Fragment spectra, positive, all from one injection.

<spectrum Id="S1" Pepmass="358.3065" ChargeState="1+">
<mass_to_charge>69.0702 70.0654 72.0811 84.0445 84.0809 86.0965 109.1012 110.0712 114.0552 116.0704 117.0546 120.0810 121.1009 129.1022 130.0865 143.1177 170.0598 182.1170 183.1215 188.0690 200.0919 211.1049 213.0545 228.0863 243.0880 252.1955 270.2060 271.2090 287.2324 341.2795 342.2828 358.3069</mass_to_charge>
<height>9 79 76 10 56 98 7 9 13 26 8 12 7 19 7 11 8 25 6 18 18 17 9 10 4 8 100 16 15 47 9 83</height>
<label>"C5H9+" "C4H8N+" "C4H10N+" "C4H6NO+" "C5H10N+" "C5H12N+" "C8H13+" "C5H8N3+" "C5H8NO2+" "C5H10NO2+" "C5H9O3+" "" "C9H13+" "" "C6H12NO2+" "C7H15N2O+" "" "C10H16NO2+" "" "" "" "" "" "" "" "" "C15H28NO3+ loss of C4H12N2" "" "C15H31N2O3+ loss of C4H9N" "C19H37N2O3+ loss of NH3" "" "C19H40N3O3+ precursor"</label>
</spectrum>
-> Ion C19H40N3O3+, likely [M+H]+ of C19H39N3O3; structure open. Confidence 0.78. Retention 2.4 min.
Chance of each structure for C19H39N3O3 [M+H]+: NCCCCNCCCNC(=O)CCCCCCCCCCC(=O)O (in silico): 0.11 | other: 0.89

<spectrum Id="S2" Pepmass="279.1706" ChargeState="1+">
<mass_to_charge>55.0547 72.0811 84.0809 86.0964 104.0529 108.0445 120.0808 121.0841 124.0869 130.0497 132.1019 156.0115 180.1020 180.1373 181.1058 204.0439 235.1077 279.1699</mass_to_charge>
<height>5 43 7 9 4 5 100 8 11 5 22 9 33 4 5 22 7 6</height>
<label>"C4H7+" "C4H10N+" "C5H10N+" "C5H12N+" "" "C6H6NO+" "" "" "" "C5H8NO3+" "C6H14NO2+" "" "C10H14NO2+ loss of C5H9NO" "C11H18NO+ loss of C4H5NO2" "" "" "C12H15N2O3+ loss of C3H8" "C15H23N2O3+ precursor"</label>
</spectrum>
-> Ion C15H23N2O3+, likely [M+H]+ of C15H22N2O3; structure open. Class: Carboxylic acids and derivatives. Confidence 0.83. Retention 2.5 min.

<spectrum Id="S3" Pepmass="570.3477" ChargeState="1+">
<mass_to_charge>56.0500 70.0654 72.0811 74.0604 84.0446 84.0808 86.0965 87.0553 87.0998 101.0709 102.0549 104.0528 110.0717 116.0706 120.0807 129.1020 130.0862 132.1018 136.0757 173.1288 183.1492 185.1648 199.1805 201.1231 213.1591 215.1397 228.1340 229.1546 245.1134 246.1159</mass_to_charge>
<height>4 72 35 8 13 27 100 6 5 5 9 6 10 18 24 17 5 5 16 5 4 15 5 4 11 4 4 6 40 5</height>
<label>"C3H6N+" "C4H8N+" "C4H10N+" "C3H8NO+" "C4H6NO+" "C5H10N+" "C5H12N+" "C3H7N2O+" "" "C4H9N2O+" "C4H8NO2+" "" "C5H8N3+" "C5H10NO2+" "" "" "C6H12NO2+" "C6H14NO2+" "C8H10NO+" "C8H17N2O2+" "C10H19N2O+" "C10H21N2O+" "C11H23N2O+" "C9H17N2O3+" "C11H21N2O2+" "C10H19N2O3+" "C10H18N3O3+" "C11H21N2O3+" "C10H17N2O5+" ""</label>
</spectrum>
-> Composition C27H48N5O8+; not identified further. Confidence 0.93. Retention 2.5 min.

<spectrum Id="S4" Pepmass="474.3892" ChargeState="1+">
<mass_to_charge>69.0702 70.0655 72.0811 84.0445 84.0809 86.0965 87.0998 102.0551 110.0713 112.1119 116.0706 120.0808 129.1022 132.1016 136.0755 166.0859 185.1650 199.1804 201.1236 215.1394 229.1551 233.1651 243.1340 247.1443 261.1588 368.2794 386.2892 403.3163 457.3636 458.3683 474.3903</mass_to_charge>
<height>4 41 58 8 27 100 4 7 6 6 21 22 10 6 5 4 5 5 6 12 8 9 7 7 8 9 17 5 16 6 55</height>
<label>"C5H9+" "C4H8N+" "C4H10N+" "C4H6NO+" "C5H10N+" "C5H12N+" "" "C4H8NO2+" "C5H8N3+" "C7H14N+" "C5H10NO2+" "" "" "C6H14NO2+" "C8H10NO+" "C9H12NO2+" "C10H21N2O+" "C11H23N2O+" "C9H17N2O3+" "C10H19N2O3+" "C11H21N2O3+" "C14H21N2O+" "C11H19N2O4+" "C14H19N2O2+" "" "" "C21H40NO5+ loss of C4H12N2" "C21H43N2O5+ loss of C4H9N" "C25H49N2O5+ loss of NH3" "" "C25H52N3O5+ precursor"</label>
</spectrum>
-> Ion formula probably C25H52N3O5+. Confidence 0.70. Retention 2.6 min.

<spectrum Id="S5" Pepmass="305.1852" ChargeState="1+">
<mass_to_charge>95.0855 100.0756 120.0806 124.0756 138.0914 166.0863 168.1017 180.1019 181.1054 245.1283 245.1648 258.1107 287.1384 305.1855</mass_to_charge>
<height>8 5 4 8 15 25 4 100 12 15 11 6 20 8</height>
<label>"C7H11+" "C5H10NO+" "" "C7H10NO+" "C8H12NO+" "C9H12NO2+" "C9H14NO2+" "C10H14NO2+" "" "C14H17N2O2+ loss of C3H8O" "C15H21N2O+ loss of C2H4O2" "" "" "C17H25N2O3+ precursor"</label>
</spectrum>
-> Composition C17H25N2O3+; not identified further. Confidence 0.98. Retention 2.8 min.

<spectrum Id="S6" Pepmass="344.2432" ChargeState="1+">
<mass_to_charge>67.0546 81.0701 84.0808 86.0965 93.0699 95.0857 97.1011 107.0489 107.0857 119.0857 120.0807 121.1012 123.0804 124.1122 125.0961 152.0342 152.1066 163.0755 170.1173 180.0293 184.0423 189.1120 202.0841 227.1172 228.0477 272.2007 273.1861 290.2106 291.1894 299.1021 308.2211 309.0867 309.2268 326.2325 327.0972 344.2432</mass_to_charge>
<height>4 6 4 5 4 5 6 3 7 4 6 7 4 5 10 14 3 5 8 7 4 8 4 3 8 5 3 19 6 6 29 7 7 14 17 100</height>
<label>"C5H7+" "C6H9+" "C5H10N+" "C5H12N+" "C7H9+" "C7H11+" "C7H13+" "C7H7O+" "C8H11+" "C9H11+" "" "C9H13+" "C8H11O+" "C8H14N+" "C8H13O+" "C7H6NO3+" "C9H14NO+" "C10H11O2+" "C9H16NO2+" "" "" "C9H17O4+" "" "" "" "C18H26NO+ loss of H8O4" "C18H25O2+ loss of H9NO3" "C18H28NO2+ loss of 3 H2O" "" "" "C18H30NO3+ loss of 2 H2O" "" "" "C18H32NO4+ loss of H2O" "" "C18H34NO5+ precursor"</label>
</spectrum>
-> Composition C18H34NO5+; not identified further. Confidence 0.92. Retention 2.9 min.

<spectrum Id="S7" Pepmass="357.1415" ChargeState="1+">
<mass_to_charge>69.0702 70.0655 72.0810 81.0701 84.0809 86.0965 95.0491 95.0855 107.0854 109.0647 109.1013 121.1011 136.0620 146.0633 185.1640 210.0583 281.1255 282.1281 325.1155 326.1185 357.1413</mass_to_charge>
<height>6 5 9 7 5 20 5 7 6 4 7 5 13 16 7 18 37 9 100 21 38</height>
<label>"C5H9+" "C4H8N+" "C4H10N+" "C6H9+" "C5H10N+" "C5H12N+" "C6H7O+" "C7H11+" "C8H11+" "C7H9O+" "C8H13+" "C9H13+" "C7H8N2O+•" "" "" "" "C15H18N2NaO2+ loss of C2H4O3" "" "C16H18N2NaO4+ loss of CH4O" "" "C17H22N2NaO5+ precursor"</label>
</spectrum>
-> Ion C17H22N2NaO5+, likely [M+Na]+ of C17H22N2O5; structure open. Another ion of the same compound would help confirm this. Confidence 0.92. Retention 3.0 min.

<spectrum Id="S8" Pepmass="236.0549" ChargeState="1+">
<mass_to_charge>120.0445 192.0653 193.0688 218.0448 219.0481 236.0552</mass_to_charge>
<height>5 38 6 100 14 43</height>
<label>"C7H6NO+" "C10H10NO3+ loss of CO2" "" "C11H8NO4+ loss of H2O" "" "C11H10NO5+ precursor"</label>
</spectrum>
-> Ion C11H10NO5+, likely [M+H]+ of C11H9NO5; structure open. Confidence 0.85. Retention 3.2 min.

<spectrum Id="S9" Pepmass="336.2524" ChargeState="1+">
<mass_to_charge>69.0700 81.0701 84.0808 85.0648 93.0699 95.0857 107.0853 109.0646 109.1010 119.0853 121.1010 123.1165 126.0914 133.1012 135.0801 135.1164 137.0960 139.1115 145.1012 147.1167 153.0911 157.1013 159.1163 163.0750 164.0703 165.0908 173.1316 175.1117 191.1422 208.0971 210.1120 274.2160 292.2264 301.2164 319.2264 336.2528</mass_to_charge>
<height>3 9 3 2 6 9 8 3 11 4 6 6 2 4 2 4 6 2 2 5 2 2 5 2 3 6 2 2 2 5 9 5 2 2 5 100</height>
<label>"C5H9+" "C6H9+" "C5H10N+" "C5H9O+" "C7H9+" "C7H11+" "C8H11+" "C7H9O+" "C8H13+" "C9H11+" "C9H13+" "C9H15+" "C7H12NO+" "C10H13+" "C9H11O+" "C10H15+" "C9H13O+" "C9H15O+" "C11H13+" "C11H15+" "C9H13O2+" "C12H13+" "C12H15+" "C10H11O2+" "C9H10NO2+" "C10H13O2+" "C13H17+" "C12H15O+" "C13H19O+" "C11H14NO3+" "C11H16NO3+" "C18H28NO+ loss of C2H6O2" "C18H30NO2+ loss of C2H4O" "C20H29O2+ loss of H2O + NH3" "C20H31O3+ loss of NH3" "C20H34NO3+ precursor"</label>
</spectrum>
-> Composition C20H34NO3+; not identified further. Confidence 1.00. Retention 3.4 min.

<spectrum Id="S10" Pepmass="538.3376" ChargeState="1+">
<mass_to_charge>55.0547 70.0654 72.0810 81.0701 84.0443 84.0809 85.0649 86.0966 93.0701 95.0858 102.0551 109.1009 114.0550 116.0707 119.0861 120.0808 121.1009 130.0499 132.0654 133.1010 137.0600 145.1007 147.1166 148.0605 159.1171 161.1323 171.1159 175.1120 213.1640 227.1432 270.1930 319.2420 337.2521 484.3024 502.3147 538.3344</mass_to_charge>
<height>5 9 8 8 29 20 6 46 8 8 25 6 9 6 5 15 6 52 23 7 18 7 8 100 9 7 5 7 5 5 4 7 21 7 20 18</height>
<label>"C4H7+" "C4H8N+" "C4H10N+" "C6H9+" "C4H6NO+" "C5H10N+" "C5H9O+" "C5H12N+" "C7H9+" "C7H11+" "C4H8NO2+" "C8H13+" "C5H8NO2+" "C5H10NO2+" "C9H11+" "" "C9H13+" "C5H8NO3+" "C5H10NO3+" "C10H13+" "C8H9O2+" "C11H13+" "C11H15+" "C5H10NO4+" "C12H15+" "C12H17+" "C13H15+" "C12H15O+" "C16H21+" "C16H19O+" "" "" "" "" "C29H44NO6+ loss of 2 H2O" "C29H48NO8+ precursor"</label>
</spectrum>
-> Ion C29H48NO8+, likely [M+H]+ of C29H47NO8; structure open. Class: Steroids and steroid derivatives. Confidence 0.90. Retention 3.4 min.

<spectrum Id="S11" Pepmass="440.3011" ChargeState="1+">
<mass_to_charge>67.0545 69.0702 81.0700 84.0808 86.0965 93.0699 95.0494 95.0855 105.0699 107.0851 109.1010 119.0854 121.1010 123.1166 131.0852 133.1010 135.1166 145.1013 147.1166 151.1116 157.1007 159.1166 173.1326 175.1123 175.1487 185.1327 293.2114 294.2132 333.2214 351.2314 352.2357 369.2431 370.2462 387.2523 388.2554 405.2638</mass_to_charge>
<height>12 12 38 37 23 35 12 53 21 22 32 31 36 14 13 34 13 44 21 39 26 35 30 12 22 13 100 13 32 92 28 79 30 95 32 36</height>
<label>"C5H7+" "C5H9+" "C6H9+" "" "" "C7H9+" "C6H7O+" "C7H11+" "C8H9+" "C8H11+" "C8H13+" "C9H11+" "C9H13+" "C9H15+" "C10H11+" "C10H13+" "C10H15+" "C11H13+" "C11H15+" "C10H15O+" "C12H13+" "C12H15+" "C13H17+" "C12H15O+" "C13H19+" "C14H17+" "C18H29O3+" "" "" "C24H31O2+ loss of H11NO4" "" "C24H33O3+ loss of H9NO3" "" "C24H35O4+ loss of 2 H2O + NH3" "" "C24H37O5+ loss of H2O + NH3"</label>
</spectrum>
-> Composition C24H42NO6+; not identified further. Class: Steroids and steroid derivatives. Confidence 0.99. Retention 3.4 min.

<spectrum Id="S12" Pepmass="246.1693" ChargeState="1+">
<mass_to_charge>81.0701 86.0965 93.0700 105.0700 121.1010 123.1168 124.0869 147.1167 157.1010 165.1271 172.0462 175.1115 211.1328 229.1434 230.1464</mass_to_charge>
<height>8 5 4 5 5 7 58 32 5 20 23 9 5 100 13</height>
<label>"C6H9+" "" "C7H9+" "C8H9+" "C9H13+" "C9H15+" "" "C11H15+ loss of CH9NO4" "C12H13+ loss of H11NO4" "C11H17O+ loss of CH7NO3" "" "C12H15O+ loss of H9NO3" "C12H19O3+ loss of H2O + NH3" "C12H21O4+ loss of NH3" ""</label>
</spectrum>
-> Composition C12H24NO4+; not identified further. Class: Fatty Acyls. Confidence 1.00. Retention 3.5 min.

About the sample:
Organism or sample type: Mus musculus
Acquired on: Q Exactive
Material: feces
Strain: C57BL/6N
Method: C18 UHPLC, Q Exactive, positive mode
Data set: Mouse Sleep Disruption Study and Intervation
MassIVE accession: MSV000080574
